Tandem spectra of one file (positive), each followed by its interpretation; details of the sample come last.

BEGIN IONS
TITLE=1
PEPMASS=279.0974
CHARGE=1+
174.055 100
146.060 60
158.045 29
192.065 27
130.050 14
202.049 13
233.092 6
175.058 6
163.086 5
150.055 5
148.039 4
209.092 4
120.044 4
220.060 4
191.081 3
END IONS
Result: C13H15N2O5+; most likely C13H14N2O5 as [M+H]+. No structure assigned. Class: Organooxygen compounds. Estimated probability 0.98. RT = 133 s.
Possible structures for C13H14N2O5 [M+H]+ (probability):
- 2-acetamido-4-(2-formamidophenyl)-4-oxobutanoic acid, CC(=O)NC(CC(=O)c1ccccc1NC=O)C(=O)O (in silico): 0.15
- CC(=O)C(=O)NC(CC(=O)c1ccccc1N)C(=O)O: 0.05
- none of these: 0.80
Assigned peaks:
- m/z 233.092 C12H13N2O3+ (loss of CH2O2)
- m/z 209.092 C10H13N2O3+ (loss of C3H2O2)
- m/z 202.049 C11H8NO3+ (loss of C2H7NO2)
- m/z 192.065 C10H10NO3+ (loss of C3H5NO2)
- m/z 174.055 C10H8NO2+
- m/z 163.086 C9H11N2O+
- m/z 158.045 C6H8NO4+
- m/z 150.055 C8H8NO2+
- m/z 148.039 C8H6NO2+
- m/z 146.060 C9H8NO+
- m/z 130.050 C5H8NO3+
- m/z 120.044 C7H6NO+

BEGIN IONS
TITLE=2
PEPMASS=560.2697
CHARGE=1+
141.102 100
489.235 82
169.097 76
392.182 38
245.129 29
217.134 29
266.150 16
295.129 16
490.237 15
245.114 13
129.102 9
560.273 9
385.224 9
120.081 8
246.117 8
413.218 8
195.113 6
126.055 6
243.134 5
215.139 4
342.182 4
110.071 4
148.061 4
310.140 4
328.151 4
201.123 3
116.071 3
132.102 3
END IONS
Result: C27H38N5O8+; most likely C27H37N5O8 as [M+H]+. No structure assigned. Class: Polypeptides. Estimated probability 1.00. RT = 137 s.
Possible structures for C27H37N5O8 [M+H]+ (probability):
- CC(N)C(=O)N1CCCC1C(=O)N1CCCC1C(=O)NC(Cc1ccccc1)C(=O)NC(CCC(=O)O)C(=O)O (in silico): 0.19
- none of these: 0.81
Assigned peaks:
- m/z 560.273 C27H38N5O8+ precursor
- m/z 489.235 C24H33N4O7+ (loss of C3H5NO)
- m/z 392.182 C19H26N3O6+
- m/z 342.182 C19H24N3O3+
- m/z 295.129 C14H19N2O5+
- m/z 266.150 C13H20N3O3+
- m/z 245.129 C14H17N2O2+
- m/z 245.114 C10H17N2O5+
- m/z 243.134 C11H19N2O4+
- m/z 217.134 C13H17N2O+
- m/z 215.139 C10H19N2O3+
- m/z 195.113 C10H15N2O2+
- m/z 169.097 C8H13N2O2+
- m/z 141.102 C7H13N2O+
- m/z 129.102 C6H13N2O+
- m/z 126.055 C6H8NO2+
- m/z 120.081 C8H10N+
- m/z 110.071 C5H8N3+

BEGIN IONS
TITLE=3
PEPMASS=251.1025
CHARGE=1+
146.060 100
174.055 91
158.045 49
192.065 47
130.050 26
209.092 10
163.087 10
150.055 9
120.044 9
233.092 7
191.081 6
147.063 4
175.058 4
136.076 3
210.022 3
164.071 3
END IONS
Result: [M+H]+ of C12H14N2O4; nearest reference CC(=O)NC(CC(=O)c1ccccc1N)C(=O)O, or a close isomer. RT = 133 s.
Assigned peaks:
- m/z 233.092 C12H13N2O3+ (loss of H2O)
- m/z 209.092 C10H13N2O3+ (loss of C2H2O)
- m/z 192.065 C10H10NO3+ (loss of C2H5NO)
- m/z 191.081 C10H11N2O2+ (loss of C2H4O2)
- m/z 174.055 C10H8NO2+ (loss of C2H7NO2)
- m/z 164.071 C9H10NO2+ (loss of C3H5NO2)
- m/z 163.087 C9H11N2O+ (loss of C3H4O3)
- m/z 158.045 C6H8NO4+ (loss of C6H7N)
- m/z 150.055 C8H8NO2+
- m/z 146.060 C9H8NO+
- m/z 136.076 C8H10NO+
- m/z 130.050 C5H8NO3+
- m/z 120.044 C7H6NO+

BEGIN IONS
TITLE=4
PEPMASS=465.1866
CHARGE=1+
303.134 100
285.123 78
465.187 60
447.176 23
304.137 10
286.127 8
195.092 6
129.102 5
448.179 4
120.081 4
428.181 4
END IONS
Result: C22H29N2O9+; most likely C22H28N2O9 as [M+H]+. No structure assigned. Class: Harmala alkaloids. Estimated probability 0.98. RT = 108 s.
Assigned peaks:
- m/z 465.187 C22H29N2O9+ precursor
- m/z 447.176 C22H27N2O8+ (loss of H2O)
- m/z 303.134 C16H19N2O4+
- m/z 285.123 C16H17N2O3+
- m/z 195.092 C13H11N2+
- m/z 129.102 C6H13N2O+

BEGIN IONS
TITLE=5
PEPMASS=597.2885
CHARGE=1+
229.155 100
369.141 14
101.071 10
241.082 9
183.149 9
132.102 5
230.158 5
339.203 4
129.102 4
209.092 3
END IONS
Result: C26H41N6O10+; most likely C26H40N6O10 as [M+H]+. No structure assigned. Estimated probability 0.94. RT = 133 s.
Possible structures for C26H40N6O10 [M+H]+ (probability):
- CCC(C)C(NC(=O)C1CCCN1C(=O)C(CCC(N)=O)NC(=O)C(CCC(=O)O)NC(=O)C1CCC(=O)N1)C(=O)O (in silico): 0.11
- CC(C)CC(NC(=O)C1CCCN1C(=O)C(CCC(N)=O)NC(=O)C(CCC(=O)O)NC(=O)C1CCC(=O)N1)C(=O)O (in silico): 0.03
- none of these: 0.86
Assigned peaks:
- m/z 369.141 C15H21N4O7+
- m/z 229.155 C11H21N2O3+
- m/z 183.149 C10H19N2O+
- m/z 132.102 C6H14NO2+
- m/z 101.071 C4H9N2O+

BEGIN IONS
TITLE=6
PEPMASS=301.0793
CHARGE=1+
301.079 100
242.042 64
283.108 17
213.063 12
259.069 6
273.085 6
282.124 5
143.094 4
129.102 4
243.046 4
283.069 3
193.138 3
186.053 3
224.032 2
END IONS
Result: C13H14N2NaO5+; most likely C13H14N2O5 as [M+Na]+. No structure assigned. Estimated probability 0.93. RT = 133 s.
Assigned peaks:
- m/z 301.079 C13H14N2NaO5+ precursor
- m/z 283.069 C13H12N2NaO4+ (loss of H2O)
- m/z 273.085 C12H14N2NaO4+ (loss of CO)
- m/z 259.069 C11H12N2NaO4+ (loss of C2H2O)
- m/z 242.042 C11H9NNaO4+ (loss of C2H5NO)
- m/z 213.063 C10H10N2NaO2+ (loss of C3H4O3)
- m/z 186.053 C9H9NNaO2+

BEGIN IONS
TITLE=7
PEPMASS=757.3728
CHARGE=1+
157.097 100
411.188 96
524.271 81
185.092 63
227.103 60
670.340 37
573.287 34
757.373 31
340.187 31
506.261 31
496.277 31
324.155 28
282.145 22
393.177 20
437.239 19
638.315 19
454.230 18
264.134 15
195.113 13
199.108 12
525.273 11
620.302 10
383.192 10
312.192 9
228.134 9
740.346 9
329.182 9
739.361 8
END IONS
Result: C32H53N8O13+; most likely C32H52N8O13 as [M+H]+. No structure assigned. Class: Polypeptides. Estimated probability 0.97. RT = 118 s.
Assigned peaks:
- m/z 757.373 C32H53N8O13+ precursor
- m/z 740.346 C32H50N7O13+ (loss of NH3)
- m/z 739.361 C32H51N8O12+ (loss of H2O)
- m/z 670.340 C29H48N7O11+ (loss of C3H5NO2)
- m/z 638.315 C28H44N7O10+
- m/z 264.134 C13H18N3O3+
- m/z 228.134 C10H18N3O3+
- m/z 227.103 C10H15N2O4+
- m/z 199.108 C9H15N2O3+
- m/z 195.113 C10H15N2O2+
- m/z 185.092 C8H13N2O3+
- m/z 157.097 C7H13N2O2+

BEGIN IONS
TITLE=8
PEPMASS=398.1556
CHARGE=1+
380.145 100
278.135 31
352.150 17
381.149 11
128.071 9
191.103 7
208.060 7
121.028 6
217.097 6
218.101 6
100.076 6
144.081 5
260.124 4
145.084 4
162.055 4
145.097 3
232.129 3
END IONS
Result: C17H24N3O8+; most likely C17H23N3O8 as [M+H]+. No structure assigned. Class: Carboxylic acids and derivatives. Estimated probability 0.94. RT = 100 s.
Assigned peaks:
- m/z 380.145 C17H22N3O7+ (loss of H2O)
- m/z 352.150 C16H22N3O6+ (loss of CH2O2)
- m/z 278.135 C10H20N3O6+
- m/z 260.124 C10H18N3O5+
- m/z 217.097 C12H13N2O2+
- m/z 208.060 C10H10NO4+
- m/z 191.103 C7H15N2O4+
- m/z 144.081 C10H10N+
- m/z 128.071 C6H10NO2+
- m/z 121.028 C7H5O2+
- m/z 100.076 C5H10NO+

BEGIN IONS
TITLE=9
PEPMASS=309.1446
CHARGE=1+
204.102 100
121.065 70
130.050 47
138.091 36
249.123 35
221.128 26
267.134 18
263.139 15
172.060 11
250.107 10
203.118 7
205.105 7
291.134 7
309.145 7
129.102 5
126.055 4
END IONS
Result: C15H21N2O5+; most likely C15H20N2O5 as [M+H]+. No structure assigned. Class: Carboxylic acids and derivatives. Estimated probability 0.99. RT = 113 s.
Possible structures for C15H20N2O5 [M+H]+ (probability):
- CC(=O)NC(CCC(=O)NCCc1ccc(O)cc1)C(=O)O (in silico): 0.15
- CC(=O)NC(CCC(=O)O)C(=O)NCCc1ccc(O)cc1: 0.09
- none of these: 0.76
Assigned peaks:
- m/z 309.145 C15H21N2O5+ precursor
- m/z 291.134 C15H19N2O4+ (loss of H2O)
- m/z 267.134 C13H19N2O4+ (loss of C2H2O)
- m/z 263.139 C14H19N2O3+ (loss of CH2O2)
- m/z 250.107 C13H16NO4+ (loss of C2H5NO)
- m/z 249.123 C13H17N2O3+ (loss of C2H4O2)
- m/z 221.128 C12H17N2O2+ (loss of C3H4O3)
- m/z 204.102 C12H14NO2+
- m/z 203.118 C12H15N2O+
- m/z 172.060 C7H10NO4+
- m/z 138.091 C8H12NO+
- m/z 130.050 C5H8NO3+
- m/z 129.102 C6H13N2O+
- m/z 121.065 C8H9O+

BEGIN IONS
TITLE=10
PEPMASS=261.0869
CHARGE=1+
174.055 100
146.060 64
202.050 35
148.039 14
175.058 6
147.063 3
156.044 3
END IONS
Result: Ion formula probably C13H13N2O4+. Estimated probability 0.75. RT = 135 s.
Assigned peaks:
- m/z 202.050 C11H8NO3+ (loss of C2H5NO)
- m/z 174.055 C10H8NO2+ (loss of C3H5NO2)
- m/z 148.039 C8H6NO2+
- m/z 146.060 C9H8NO+

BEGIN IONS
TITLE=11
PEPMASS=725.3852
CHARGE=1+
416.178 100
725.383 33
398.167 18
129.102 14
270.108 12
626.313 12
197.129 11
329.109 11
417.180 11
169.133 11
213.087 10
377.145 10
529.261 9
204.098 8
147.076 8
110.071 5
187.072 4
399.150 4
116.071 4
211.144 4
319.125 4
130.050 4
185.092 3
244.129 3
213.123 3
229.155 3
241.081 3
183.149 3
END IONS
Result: No confident match or formula. RT = 136 s

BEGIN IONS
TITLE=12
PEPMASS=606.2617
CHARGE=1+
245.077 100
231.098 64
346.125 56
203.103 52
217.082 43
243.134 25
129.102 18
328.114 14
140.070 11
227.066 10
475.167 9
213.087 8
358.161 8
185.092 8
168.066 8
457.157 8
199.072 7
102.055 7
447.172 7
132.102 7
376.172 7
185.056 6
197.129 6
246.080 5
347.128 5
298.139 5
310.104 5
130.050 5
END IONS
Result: C24H40N5O13+; most likely C24H39N5O13 as [M+H]+. No structure assigned. Class: Carboxylic acids and derivatives. Estimated probability 0.98. RT = 105 s.
Possible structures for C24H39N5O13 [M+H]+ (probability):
- CCC(C)C(NC(=O)C(CCC(=O)O)NC(=O)C(CC(=O)O)NC(=O)C(CCC(=O)O)NC(=O)C(N)C(C)O)C(=O)O (in silico): 0.06
- CC(C)CC(NC(=O)C(CCC(=O)O)NC(=O)C(CC(=O)O)NC(=O)C(CCC(=O)O)NC(=O)C(N)C(C)O)C(=O)O (in silico): 0.04
- none of these: 0.90
Assigned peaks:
- m/z 475.167 C18H27N4O11+
- m/z 457.157 C18H25N4O10+
- m/z 447.172 C17H27N4O10+
- m/z 376.172 C15H26N3O8+
- m/z 358.161 C15H24N3O7+
- m/z 346.125 C13H20N3O8+
- m/z 328.114 C13H18N3O7+
- m/z 310.104 C13H16N3O6+
- m/z 298.139 C13H20N3O5+
- m/z 245.077 C9H13N2O6+
- m/z 243.134 C11H19N2O4+
- m/z 231.098 C9H15N2O5+
- m/z 227.066 C9H11N2O5+
- m/z 217.082 C8H13N2O5+
- m/z 213.087 C9H13N2O4+
- m/z 203.103 C8H15N2O4+
- m/z 199.072 C8H11N2O4+
- m/z 197.129 C10H17N2O2+
- m/z 185.092 C8H13N2O3+
- m/z 185.056 C7H9N2O4+
- m/z 168.066 C8H10NO3+
- m/z 140.070 C7H10NO2+
- m/z 132.102 C6H14NO2+
- m/z 130.050 C5H8NO3+
- m/z 129.102 C6H13N2O+
- m/z 102.055 C4H8NO2+

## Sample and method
Sample origin: Streptomyces sp.
MS platform: Q Exactive
Preparation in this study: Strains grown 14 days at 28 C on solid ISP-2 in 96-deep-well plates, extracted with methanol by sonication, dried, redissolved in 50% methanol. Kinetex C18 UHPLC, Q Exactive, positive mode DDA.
Material: culture extract
Method: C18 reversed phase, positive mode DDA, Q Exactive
Time: 14 days
Extract: methanol
Medium: ISP-2 agar
Dataset: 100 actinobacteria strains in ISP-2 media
